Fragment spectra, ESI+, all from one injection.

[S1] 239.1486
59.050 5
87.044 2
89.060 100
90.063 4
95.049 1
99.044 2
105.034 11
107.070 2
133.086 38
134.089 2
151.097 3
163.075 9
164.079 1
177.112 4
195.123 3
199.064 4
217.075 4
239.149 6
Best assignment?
Ion formula C10H23O6+; adduct and structure open. Class: Organooxygen compounds. May be an in-source fragment. (p = 1.00). RT = 0.9 min.
Peak assignments: 239.149: precursor; 133.086: C6H13O3+; 105.034: C7H5O+; 89.060: C4H9O2+; 59.050: C3H7O+

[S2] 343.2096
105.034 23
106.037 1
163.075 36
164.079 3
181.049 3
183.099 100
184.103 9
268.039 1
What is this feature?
Ion formula C16H32NaO6+; adduct and structure open. (p = 0.97). RT = 1.0 min.
Peak assignments: 183.099: C8H16NaO3+; 163.075: C10H11O2+; 105.034: C7H5O+

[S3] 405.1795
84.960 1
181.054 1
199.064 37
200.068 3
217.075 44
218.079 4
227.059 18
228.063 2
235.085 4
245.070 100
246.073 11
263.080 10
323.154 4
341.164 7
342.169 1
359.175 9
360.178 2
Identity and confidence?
Not annotated. RT = 1.0 min

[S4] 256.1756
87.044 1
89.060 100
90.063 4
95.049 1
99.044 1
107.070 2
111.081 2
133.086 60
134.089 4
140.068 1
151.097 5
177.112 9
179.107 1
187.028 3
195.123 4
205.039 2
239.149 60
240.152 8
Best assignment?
Best structure, with high confidence: pentaethylene glycol, OCCOCCOCCOCCOCCO (C10H22O6, [M+NH4]+). Class: Organooxygen compounds. (p = 0.91). RT = 1.0 min.
Candidates for C10H22O6 [M+NH4]+, with the chance of each: 0.91 pentaethylene glycol, OCCOCCOCCOCCOCCO; 0.09 something else
Peak assignments: 239.149: C10H23O6+; 177.112: C8H17O4+ from *CCOCCOCCOCCO; 151.097: C6H15O4+ from *OCCOCCOCCO; 133.086: C6H13O3+ from *CCOCCOCCO; 89.060: C4H9O2+ from *CCOCCO

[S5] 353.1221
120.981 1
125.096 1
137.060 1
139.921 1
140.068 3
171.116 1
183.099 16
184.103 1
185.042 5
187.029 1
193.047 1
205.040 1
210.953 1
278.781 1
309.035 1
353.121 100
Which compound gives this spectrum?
Likely formula C15H22O8 ([M+Na]+, ion C15H22NaO8+). (p = 0.93). RT = 1.0 min.
Peak assignments: 353.121: precursor; 193.047: C8H10NaO4+; 185.042: C6H10NaO5+; 183.099: C8H16NaO3+; 171.116: C13H15+; 137.060: C8H9O2+

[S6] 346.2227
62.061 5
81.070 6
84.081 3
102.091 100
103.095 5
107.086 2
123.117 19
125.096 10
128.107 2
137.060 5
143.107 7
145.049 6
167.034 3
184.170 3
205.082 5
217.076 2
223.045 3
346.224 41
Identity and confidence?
Likely formula C17H31NO6 ([M+H]+, ion C17H32NO6+). (p = 0.96). RT = 1.0 min.
Candidates for C17H31NO6 [M+H]+, with the chance of each: 0.16 CC1(C)CC(OC(=O)CCC(=O)OCCO)CC(C)(C)N1CCO (in silico); 0.05 CC1(C)CC(OCCOC(=O)CCC(=O)O)CC(C)(C)N1CCO (in silico); 0.79 something else
Peak assignments: 346.224: precursor; 145.049: C6H9O4+; 143.107: C8H15O2+; 137.060: C8H9O2+; 123.117: C9H15+; 102.091: C5H12NO+; 81.070: C6H9+; 62.061: C2H8NO+

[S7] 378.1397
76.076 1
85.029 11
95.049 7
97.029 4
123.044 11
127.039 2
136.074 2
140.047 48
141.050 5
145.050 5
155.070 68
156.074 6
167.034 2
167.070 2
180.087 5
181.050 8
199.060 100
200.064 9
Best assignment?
Glucosyringic acid, COc1cc(C(=O)O)cc(OC)c1OC1OC(CO)C(O)C(O)C1O or a close isomer (C15H20O10, [M+NH4]+). Class: Tannins. (p = 0.94). RT = 1.0 min.
Candidates for C15H20O10 [M+NH4]+, with the chance of each: 0.40 Glucosyringic acid, COc1cc(C(=O)O)cc(OC)c1OC1OC(CO)C(O)C(O)C1O; 0.12 Benzoic acid + 1O, 2MeO, O-Hex, COc1cc(C(=O)OC2OC(CO)C(O)C(O)C2O)cc(OC)c1O; 0.48 something else
Peak assignments: 199.060: C9H11O5+; 181.050: C9H9O4+; 180.087: C6H14NO5+; 155.070: C8H11O3+; 145.050: C6H9O4+; 140.047: C7H8O3+•; 123.044: C7H7O2+; 95.049: C6H7O+; 85.029: C4H5O2+

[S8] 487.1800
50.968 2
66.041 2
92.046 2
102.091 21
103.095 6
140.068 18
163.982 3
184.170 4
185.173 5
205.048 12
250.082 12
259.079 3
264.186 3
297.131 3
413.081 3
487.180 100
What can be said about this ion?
Unassigned. RT = 1.0 min

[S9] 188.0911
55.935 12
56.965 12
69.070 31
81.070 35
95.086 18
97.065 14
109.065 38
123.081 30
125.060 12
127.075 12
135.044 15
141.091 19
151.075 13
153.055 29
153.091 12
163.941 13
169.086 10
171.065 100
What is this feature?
Likely formula C8H10O4 ([M+NH4]+, ion C8H14NO4+). (p = 0.95). RT = 1.0 min.
Peak assignments: 171.065: C8H11O4+; 153.055: C8H9O3+; 135.044: C8H7O2+; 127.075: C7H11O2+; 125.060: C7H9O2+; 109.065: C7H9O+; 97.065: C6H9O+; 95.086: C7H11+; 81.070: C6H9+; 69.070: C5H9+

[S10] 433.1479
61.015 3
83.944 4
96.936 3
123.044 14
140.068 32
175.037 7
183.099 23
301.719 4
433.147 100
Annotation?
Unknown. RT = 1.0 min

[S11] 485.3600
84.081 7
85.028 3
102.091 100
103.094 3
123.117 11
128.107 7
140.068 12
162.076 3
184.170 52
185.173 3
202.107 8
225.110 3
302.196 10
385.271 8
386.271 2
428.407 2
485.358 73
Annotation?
Likely formula C26H48N2O6 ([M+H]+, ion C26H49N2O6+). Class: Piperidines. (p = 0.97). RT = 1.0 min.
Candidates for C26H48N2O6 [M+H]+, with the chance of each: 0.49 CC1(C)CC(OC(=O)CCC(=O)OC2CC(C)(C)N(CCO)C(C)(C)C2)CC(C)(C)N1CCO; 0.05 CCON1C(C)(C)CC(OC(=O)CCC(=O)OC2CC(C)(C)N(OCC)C(C)(C)C2)CC1(C)C; 0.46 something else
Peak assignments: 485.358: precursor; 302.196: C15H28NO5+; 202.107: C9H16NO4+; 184.170: C11H22NO+; 128.107: C7H14NO+; 123.117: C9H15+; 102.091: C5H12NO+; 84.081: C5H10N+

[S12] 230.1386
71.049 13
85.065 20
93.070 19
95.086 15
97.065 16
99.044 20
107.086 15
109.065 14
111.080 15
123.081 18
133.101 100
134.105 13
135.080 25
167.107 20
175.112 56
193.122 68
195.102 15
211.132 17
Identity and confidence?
Likely formula C11H16O4 ([M+NH4]+, ion C11H20NO4+). (p = 0.97). RT = 1.1 min.
Peak assignments: 195.102: C11H15O3+; 167.107: C10H15O2+; 135.080: C9H11O+; 133.101: C10H13+; 111.080: C7H11O+; 109.065: C7H9O+; 107.086: C8H11+; 99.044: C5H7O2+; 97.065: C6H9O+; 95.086: C7H11+; 93.070: C7H9+; 85.065: C5H9O+; 71.049: C4H7O+

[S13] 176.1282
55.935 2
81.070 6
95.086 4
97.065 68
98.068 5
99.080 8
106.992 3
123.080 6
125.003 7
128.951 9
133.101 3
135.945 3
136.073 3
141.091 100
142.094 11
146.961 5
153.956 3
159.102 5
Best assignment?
Likely formula C8H14O3 ([M+NH4]+, ion C8H18NO3+). (p = 0.97). RT = 1.1 min.
Candidates for C8H14O3 [M+NH4]+, with the chance of each: 0.05 5-ethyl-5-[(1R)-1-hydroxyethyl]oxolan-2-one, CCC1(C(C)O)CCC(=O)O1; 0.05 4-ethyl-5-oxohexanoic acid, CCC(CCC(=O)O)C(C)=O; 0.04 6-(1-hydroxyethyl)-5-methyloxan-2-one, CC(O)C1OC(=O)CCC1C; 0.86 something else
Peak assignments: 159.102: C8H15O3+; 141.091: C8H13O2+; 99.080: C6H11O+; 97.065: C6H9O+; 95.086: C7H11+; 81.070: C6H9+

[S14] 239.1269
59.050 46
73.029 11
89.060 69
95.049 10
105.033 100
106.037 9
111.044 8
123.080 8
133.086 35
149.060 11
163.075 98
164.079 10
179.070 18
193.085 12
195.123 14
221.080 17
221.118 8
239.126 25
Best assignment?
Likely formula C13H18O4 ([M+H]+, ion C13H19O4+). Class: Benzene and substituted derivatives. (p = 0.92). RT = 1.1 min.
Peak assignments: 239.126: precursor; 221.118: C13H17O3+; 193.085: C11H13O3+; 179.070: C10H11O3+; 163.075: C10H11O2+; 149.060: C9H9O2+; 133.086: C6H13O3+; 111.044: C6H7O2+; 105.033: C7H5O+; 95.049: C6H7O+; 89.060: C4H9O2+; 73.029: C3H5O2+; 59.050: C3H7O+

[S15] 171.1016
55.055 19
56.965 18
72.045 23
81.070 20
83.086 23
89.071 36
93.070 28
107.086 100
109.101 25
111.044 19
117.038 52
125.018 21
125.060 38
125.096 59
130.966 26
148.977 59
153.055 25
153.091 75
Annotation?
Likely formula C9H14O3 ([M+H]+, ion C9H15O3+). (p = 0.92). RT = 1.2 min.
Peak assignments: 153.091: C9H13O2+; 125.060: C7H9O2+; 111.044: C6H7O2+; 109.101: C8H13+; 107.086: C8H11+; 93.070: C7H9+; 83.086: C6H11+; 81.070: C6H9+; 55.055: C4H7+

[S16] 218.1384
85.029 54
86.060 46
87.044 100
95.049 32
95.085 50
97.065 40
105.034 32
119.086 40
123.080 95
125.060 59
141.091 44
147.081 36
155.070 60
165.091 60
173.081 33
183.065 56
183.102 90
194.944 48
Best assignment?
Ion formula C10H20NO4+; adduct and structure open. (p = 0.93). RT = 1.2 min.
Peak assignments: 183.102: C10H15O3+; 173.081: C8H13O4+; 165.091: C10H13O2+; 155.070: C8H11O3+; 147.081: C10H11O+; 141.091: C8H13O2+; 125.060: C7H9O2+; 119.086: C9H11+; 105.034: C7H5O+; 97.065: C6H9O+; 95.085: C7H11+; 95.049: C6H7O+; 87.044: C4H7O2+; 85.029: C4H5O2+

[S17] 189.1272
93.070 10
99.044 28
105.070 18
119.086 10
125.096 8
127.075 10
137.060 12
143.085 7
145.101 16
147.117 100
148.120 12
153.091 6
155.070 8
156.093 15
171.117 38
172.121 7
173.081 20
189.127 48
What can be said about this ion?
Ion formula C13H17O+; adduct and structure open. (p = 0.93). RT = 1.2 min.
Peak assignments: 189.127: precursor; 171.117: C13H15+; 156.093: C12H12+•; 147.117: C11H15+; 145.101: C11H13+; 143.085: C11H11+; 119.086: C9H11+; 105.070: C8H9+; 93.070: C7H9+

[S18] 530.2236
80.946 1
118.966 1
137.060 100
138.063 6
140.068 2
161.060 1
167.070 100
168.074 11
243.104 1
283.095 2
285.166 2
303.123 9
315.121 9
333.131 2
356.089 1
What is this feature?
Likely formula C24H32O12 ([M+NH4]+, ion C24H36NO12+). (p = 0.99). RT = 1.2 min.
Peak assignments: 303.123: C17H19O5+; 167.070: C9H11O3+; 137.060: C8H9O2+

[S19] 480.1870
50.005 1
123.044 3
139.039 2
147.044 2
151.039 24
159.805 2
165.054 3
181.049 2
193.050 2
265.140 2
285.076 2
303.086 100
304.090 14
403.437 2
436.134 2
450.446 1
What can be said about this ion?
No confident match or formula. RT = 1.2 min

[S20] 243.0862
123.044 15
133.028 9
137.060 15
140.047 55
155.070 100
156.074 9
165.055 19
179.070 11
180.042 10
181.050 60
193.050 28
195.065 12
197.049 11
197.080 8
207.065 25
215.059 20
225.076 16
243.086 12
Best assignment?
Likely formula C11H14O6 ([M+H]+, ion C11H15O6+). Class: Organooxygen compounds. (p = 0.99). RT = 1.2 min.
Candidates for C11H14O6 [M+H]+, with the chance of each: 0.48 2,3-dihydroxy-1-(4-hydroxy-3,5-dimethoxyphenyl)propan-1-one, COc1cc(C(=O)C(O)CO)cc(OC)c1O; 0.04 methyl 2-hydroxy-2-(4-hydroxy-3,5-dimethoxyphenyl)acetate, COC(=O)C(O)c1cc(OC)c(O)c(OC)c1; 0.48 something else
Peak assignments: 243.086: precursor; 225.076: C11H13O5+; 207.065: C11H11O4+; 197.080: C10H13O4+; 195.065: C10H11O4+; 193.050: C10H9O4+; 181.050: C9H9O4+; 179.070: C10H11O3+; 165.055: C9H9O3+; 155.070: C8H11O3+; 140.047: C7H8O3+•; 137.060: C8H9O2+; 133.028: C8H5O2+; 123.044: C7H7O2+

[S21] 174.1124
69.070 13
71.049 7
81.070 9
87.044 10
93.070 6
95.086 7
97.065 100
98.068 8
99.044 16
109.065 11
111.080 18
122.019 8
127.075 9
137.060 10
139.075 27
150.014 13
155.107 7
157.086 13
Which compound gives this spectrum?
Likely formula C8H12O3 ([M+NH4]+, ion C8H16NO3+). (p = 0.97). RT = 1.2 min.
Peak assignments: 157.086: C8H13O3+; 139.075: C8H11O2+; 127.075: C7H11O2+; 111.080: C7H11O+; 109.065: C7H9O+; 99.044: C5H7O2+; 97.065: C6H9O+; 95.086: C7H11+; 93.070: C7H9+; 87.044: C4H7O2+; 81.070: C6H9+; 71.049: C4H7O+; 69.070: C5H9+

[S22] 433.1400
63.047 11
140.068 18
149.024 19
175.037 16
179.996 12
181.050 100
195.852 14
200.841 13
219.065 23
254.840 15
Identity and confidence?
Unknown. RT = 1.2 min

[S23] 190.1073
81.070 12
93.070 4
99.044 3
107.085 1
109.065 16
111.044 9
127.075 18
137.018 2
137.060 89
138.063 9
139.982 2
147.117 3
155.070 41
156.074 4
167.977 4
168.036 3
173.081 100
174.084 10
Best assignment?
Ion formula C8H16NO4+; adduct and structure open. (p = 1.00). RT = 1.3 min.
Peak assignments: 173.081: C8H13O4+; 155.070: C8H11O3+; 137.060: C8H9O2+; 127.075: C7H11O2+; 111.044: C6H7O2+; 109.065: C7H9O+; 93.070: C7H9+; 81.070: C6H9+

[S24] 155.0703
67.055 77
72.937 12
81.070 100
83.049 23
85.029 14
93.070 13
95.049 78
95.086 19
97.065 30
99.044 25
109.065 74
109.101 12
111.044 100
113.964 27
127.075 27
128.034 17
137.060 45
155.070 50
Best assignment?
Ion formula C8H11O3+; adduct and structure open. (p = 1.00). RT = 1.3 min.
Peak assignments: 155.070: precursor; 137.060: C8H9O2+; 127.075: C7H11O2+; 111.044: C6H7O2+; 109.065: C7H9O+; 99.044: C5H7O2+; 97.065: C6H9O+; 95.049: C6H7O+; 93.070: C7H9+; 85.029: C4H5O2+; 83.049: C5H7O+; 81.070: C6H9+; 67.055: C5H7+

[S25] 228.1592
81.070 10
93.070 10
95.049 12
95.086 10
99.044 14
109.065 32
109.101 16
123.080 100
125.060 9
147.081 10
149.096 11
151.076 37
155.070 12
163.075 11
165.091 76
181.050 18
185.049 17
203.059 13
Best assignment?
Likely formula C12H18O3 ([M+NH4]+, ion C12H22NO3+). (p = 0.93). RT = 1.3 min.
Peak assignments: 165.091: C10H13O2+; 155.070: C8H11O3+; 151.076: C9H11O2+; 149.096: C10H13O+; 147.081: C10H11O+; 125.060: C7H9O2+; 109.101: C8H13+; 109.065: C7H9O+; 99.044: C5H7O2+; 95.086: C7H11+; 95.049: C6H7O+; 93.070: C7H9+; 81.070: C6H9+

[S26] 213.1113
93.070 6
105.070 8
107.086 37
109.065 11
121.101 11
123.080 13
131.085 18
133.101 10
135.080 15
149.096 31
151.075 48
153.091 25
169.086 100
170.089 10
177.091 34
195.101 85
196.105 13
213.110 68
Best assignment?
No confident match or formula. RT = 1.3 min

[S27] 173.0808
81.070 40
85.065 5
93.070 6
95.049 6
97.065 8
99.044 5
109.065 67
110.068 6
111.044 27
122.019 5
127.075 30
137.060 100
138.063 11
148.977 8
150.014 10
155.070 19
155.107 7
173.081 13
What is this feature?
Ion formula C8H13O4+; adduct and structure open. (p = 1.00). RT = 1.3 min.
Peak assignments: 173.081: precursor; 155.070: C8H11O3+; 137.060: C8H9O2+; 127.075: C7H11O2+; 111.044: C6H7O2+; 109.065: C7H9O+; 99.044: C5H7O2+; 97.065: C6H9O+; 95.049: C6H7O+; 93.070: C7H9+; 85.065: C5H9O+; 81.070: C6H9+

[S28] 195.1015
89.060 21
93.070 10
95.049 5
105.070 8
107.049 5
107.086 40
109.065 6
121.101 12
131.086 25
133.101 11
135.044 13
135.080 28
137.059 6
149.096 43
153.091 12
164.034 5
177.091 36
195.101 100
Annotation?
Ion formula C11H15O3+; adduct and structure open. (p = 1.00). RT = 1.3 min.
Peak assignments: 195.101: precursor; 177.091: C11H13O2+; 153.091: C9H13O2+; 149.096: C10H13O+; 137.059: C8H9O2+; 135.080: C9H11O+; 135.044: C8H7O2+; 133.101: C10H13+; 131.086: C10H11+; 109.065: C7H9O+; 107.086: C8H11+; 107.049: C7H7O+; 105.070: C8H9+; 95.049: C6H7O+; 93.070: C7H9+

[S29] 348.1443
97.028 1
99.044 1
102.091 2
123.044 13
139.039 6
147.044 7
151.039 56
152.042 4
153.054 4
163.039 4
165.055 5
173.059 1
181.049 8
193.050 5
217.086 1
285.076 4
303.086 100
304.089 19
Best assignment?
Ion formula C18H22NO6+; adduct and structure open. Class: Flavonoids. (p = 0.98). RT = 1.3 min.
Peak assignments: 303.086: C16H15O6+; 193.050: C10H9O4+; 181.049: C9H9O4+; 165.055: C9H9O3+; 163.039: C9H7O3+; 151.039: C8H7O3+; 147.044: C9H7O2+; 139.039: C7H7O3+; 123.044: C7H7O2+

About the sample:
Sample origin: Homo sapiens
Acquired on: Q Exactive
Study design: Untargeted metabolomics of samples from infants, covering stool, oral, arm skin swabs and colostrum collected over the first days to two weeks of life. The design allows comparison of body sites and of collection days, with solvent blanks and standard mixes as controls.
Run details: time: day 7; material: arm skin swab; extract: ethanol-water (9:1); method: C18 reverse phase, positive ESI, Q Exactive
Repository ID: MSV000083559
